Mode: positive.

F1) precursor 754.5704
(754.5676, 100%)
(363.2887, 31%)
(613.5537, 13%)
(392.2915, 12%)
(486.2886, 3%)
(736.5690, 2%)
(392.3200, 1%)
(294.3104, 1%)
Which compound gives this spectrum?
Tentative: PE O-38:4 (C43H80NO7P, [M+H]+). RT 456 s.
Peaks: 363.2887 C23H39O3+ | 392.2915 C20H43NO4P+ | 613.5537 C41H73O3+ | 754.5676 C43H81NO7P+ (precursor)

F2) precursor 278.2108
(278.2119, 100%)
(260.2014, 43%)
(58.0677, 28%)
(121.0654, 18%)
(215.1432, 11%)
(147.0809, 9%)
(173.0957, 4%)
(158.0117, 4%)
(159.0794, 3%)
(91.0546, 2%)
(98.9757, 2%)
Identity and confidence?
C17H27NO2, seen as [M+H]+. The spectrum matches Venlafaxine, COc1ccc(C(CN(C)C)C2(O)CCCCC2)cc1 (MSI level 2). RT 31 s.
Peaks: 121.0654 C8H9O+ | 147.0809 C10H11O+ | 215.1432 C15H19O+ (loss of C2H9NO) | 260.2014 C17H26NO+ (loss of H2O) | 278.2119 C17H28NO2+ (precursor)

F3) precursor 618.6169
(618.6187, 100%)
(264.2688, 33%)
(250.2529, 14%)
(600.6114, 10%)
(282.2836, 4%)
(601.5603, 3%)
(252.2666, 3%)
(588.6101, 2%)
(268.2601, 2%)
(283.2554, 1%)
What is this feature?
Ion formula C41H80NO2+; adduct and structure open. Class: Sphingolipids. Estimated probability 1.00. RT 528 s.
Peaks: 250.2529 C17H32N+ | 264.2688 C18H34N+ | 588.6101 C40H78NO+ (loss of CH2O) | 600.6114 C41H78NO+ (loss of H2O) | 618.6187 C41H80NO2+ (precursor)

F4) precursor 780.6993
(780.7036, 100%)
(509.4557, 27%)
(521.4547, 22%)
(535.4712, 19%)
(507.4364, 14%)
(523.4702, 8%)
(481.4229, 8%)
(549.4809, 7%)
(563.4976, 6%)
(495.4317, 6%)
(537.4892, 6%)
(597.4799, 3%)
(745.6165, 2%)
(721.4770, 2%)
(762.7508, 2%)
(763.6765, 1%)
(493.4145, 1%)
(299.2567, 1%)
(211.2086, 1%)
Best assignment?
Ion formula C48H94NO6+; adduct and structure open. Estimated probability 1.00. RT 601 s.
Peaks: 299.2567 C18H35O3+ | 481.4229 C30H57O4+ | 509.4557 C32H61O4+ | 521.4547 C33H61O4+ | 523.4702 C33H63O4+ | 535.4712 C34H63O4+ | 537.4892 C34H65O4+ | 780.7036 C48H94NO6+ (precursor)

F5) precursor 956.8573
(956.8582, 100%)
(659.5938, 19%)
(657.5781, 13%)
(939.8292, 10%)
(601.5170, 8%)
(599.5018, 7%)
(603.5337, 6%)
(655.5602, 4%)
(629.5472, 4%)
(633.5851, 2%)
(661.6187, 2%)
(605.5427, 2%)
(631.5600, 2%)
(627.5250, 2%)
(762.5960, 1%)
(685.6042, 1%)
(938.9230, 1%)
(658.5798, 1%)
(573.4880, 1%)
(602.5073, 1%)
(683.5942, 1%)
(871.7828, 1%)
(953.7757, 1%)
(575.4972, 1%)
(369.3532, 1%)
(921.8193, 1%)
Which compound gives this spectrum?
Ion formula C61H114NO6+; adduct and structure open. Estimated probability 1.00. RT 660 s.
Peaks: 369.3532 C27H45+ | 573.4880 C37H65O4+ | 599.5018 C39H67O4+ | 601.5170 C39H69O4+ | 603.5337 C39H71O4+ | 629.5472 C41H73O4+ | 633.5851 C41H77O4+ | 657.5781 C43H77O4+ | 659.5938 C43H79O4+ | 683.5942 C45H79O4+ | 956.8582 C61H114NO6+ (precursor)

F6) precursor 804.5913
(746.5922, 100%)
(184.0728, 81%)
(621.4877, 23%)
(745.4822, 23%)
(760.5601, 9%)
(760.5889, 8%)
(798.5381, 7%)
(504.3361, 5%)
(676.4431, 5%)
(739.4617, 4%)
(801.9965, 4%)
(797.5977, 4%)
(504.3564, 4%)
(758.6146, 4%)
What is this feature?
The ion is best explained as C47H83NO7P+. RT 408 s.
Peaks: 184.0728 C5H15NO4P+ | 760.5601 C45H79NO6P+ (loss of C2H4O)

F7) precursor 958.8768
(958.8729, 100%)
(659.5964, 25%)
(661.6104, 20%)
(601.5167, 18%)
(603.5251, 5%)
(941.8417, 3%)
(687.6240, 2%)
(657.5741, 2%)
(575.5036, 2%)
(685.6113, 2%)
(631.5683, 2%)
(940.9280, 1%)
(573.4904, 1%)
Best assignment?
Precursor ion composition C61H116NO6+; no structure assigned. RT 670 s.
Peaks: 573.4904 C37H65O4+ | 575.5036 C37H67O4+ | 601.5167 C39H69O4+ | 603.5251 C38H69NO4+• | 631.5683 C41H75O4+ | 659.5964 C43H79O4+ | 661.6104 C43H81O4+ | 685.6113 C45H81O4+ | 958.8729 C61H116NO6+ (precursor)

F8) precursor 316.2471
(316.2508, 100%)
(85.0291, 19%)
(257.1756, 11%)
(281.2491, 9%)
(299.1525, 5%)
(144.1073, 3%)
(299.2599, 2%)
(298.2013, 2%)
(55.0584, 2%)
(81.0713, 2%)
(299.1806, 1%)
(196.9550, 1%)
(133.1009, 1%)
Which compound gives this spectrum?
Ion formula C17H34NO4+; adduct and structure open. Estimated probability 0.99. RT 33 s.
Peaks: 85.0291 C4H5O2+ | 133.1009 C10H13+ | 257.1756 C14H25O4+ (loss of C3H9N) | 316.2508 C17H34NO4+ (precursor)

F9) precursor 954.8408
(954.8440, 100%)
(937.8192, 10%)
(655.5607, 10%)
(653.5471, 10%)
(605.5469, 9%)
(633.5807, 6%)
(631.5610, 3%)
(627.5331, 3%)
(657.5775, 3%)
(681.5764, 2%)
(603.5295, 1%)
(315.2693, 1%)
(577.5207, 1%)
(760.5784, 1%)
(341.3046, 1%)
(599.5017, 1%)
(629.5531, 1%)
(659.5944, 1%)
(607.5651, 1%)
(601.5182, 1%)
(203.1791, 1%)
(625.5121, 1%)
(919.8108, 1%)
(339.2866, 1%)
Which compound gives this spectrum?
triacylglycerol; TG 58:5; C61H108O6; [M+NH4]+. RT 650 s.
Peaks: 203.1791 C15H23+ | 315.2693 C22H35O+ | 341.3046 C21H41O3+ | 577.5207 C37H69O4+ | 599.5017 C39H67O4+ | 601.5182 C39H69O4+ | 607.5651 C39H75O4+ | 627.5331 C41H71O4+ | 629.5531 C41H73O4+ | 633.5807 C41H77O4+ | 653.5471 C43H73O4+ | 659.5944 C43H79O4+ | 919.8108 C61H107O5+ (loss of H2O + NH3) | 937.8192 C61H109O6+ (loss of NH3) | 954.8440 C61H112NO6+ (precursor)

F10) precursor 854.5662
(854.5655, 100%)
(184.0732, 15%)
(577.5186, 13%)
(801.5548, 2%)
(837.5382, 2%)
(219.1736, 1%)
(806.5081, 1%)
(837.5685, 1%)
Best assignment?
PC 42:10, C50H80NO8P, [M+H]+; phosphatidylcholine by its class-specific fragments. RT 346 s.
Peaks: 184.0732 C5H15NO4P+ | 219.1736 C15H23O+ | 577.5186 C37H69O4+ | 806.5081 C48H73NO7P+ (loss of C2H8O) | 854.5655 C50H81NO8P+ (precursor)

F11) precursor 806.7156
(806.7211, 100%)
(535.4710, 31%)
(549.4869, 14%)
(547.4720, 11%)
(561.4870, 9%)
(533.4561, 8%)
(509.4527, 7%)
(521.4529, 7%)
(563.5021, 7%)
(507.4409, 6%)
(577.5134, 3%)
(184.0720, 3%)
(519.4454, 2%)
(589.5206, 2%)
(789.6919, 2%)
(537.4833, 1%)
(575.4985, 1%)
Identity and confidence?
Ion C50H96NO6+, likely [M+NH4]+ of C50H92O6; structure open. Estimated probability 0.97. RT 606 s.
Peaks: 507.4409 C32H59O4+ | 533.4561 C34H61O4+ | 535.4710 C34H63O4+ | 547.4720 C35H63O4+ | 549.4869 C35H65O4+ | 561.4870 C36H65O4+ | 563.5021 C36H67O4+ | 589.5206 C38H69O4+ | 806.7211 C50H96NO6+ (precursor)

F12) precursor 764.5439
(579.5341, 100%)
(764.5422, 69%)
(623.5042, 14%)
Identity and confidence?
Fragments are those of a phosphatidylserine. Mass fits PS 34:0, C40H78NO10P, as [M+H]+. Only the total of carbons and double bonds is known. RT 395 s.
Peaks: 579.5341 C37H71O4+ | 623.5042 C34H72O7P+ | 764.5422 C40H79NO10P+ (precursor)

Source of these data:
Organism or sample type: Homo sapiens
Study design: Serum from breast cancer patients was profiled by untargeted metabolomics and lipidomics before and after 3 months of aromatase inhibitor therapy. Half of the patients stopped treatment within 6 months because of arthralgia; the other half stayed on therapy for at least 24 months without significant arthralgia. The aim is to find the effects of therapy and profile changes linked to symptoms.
Sample metadata: method: positive mode; clinical group: no significant arthralgia, stayed on therapy; material: serum; treatment: before aromatase inhibitor therapy; time: baseline
Data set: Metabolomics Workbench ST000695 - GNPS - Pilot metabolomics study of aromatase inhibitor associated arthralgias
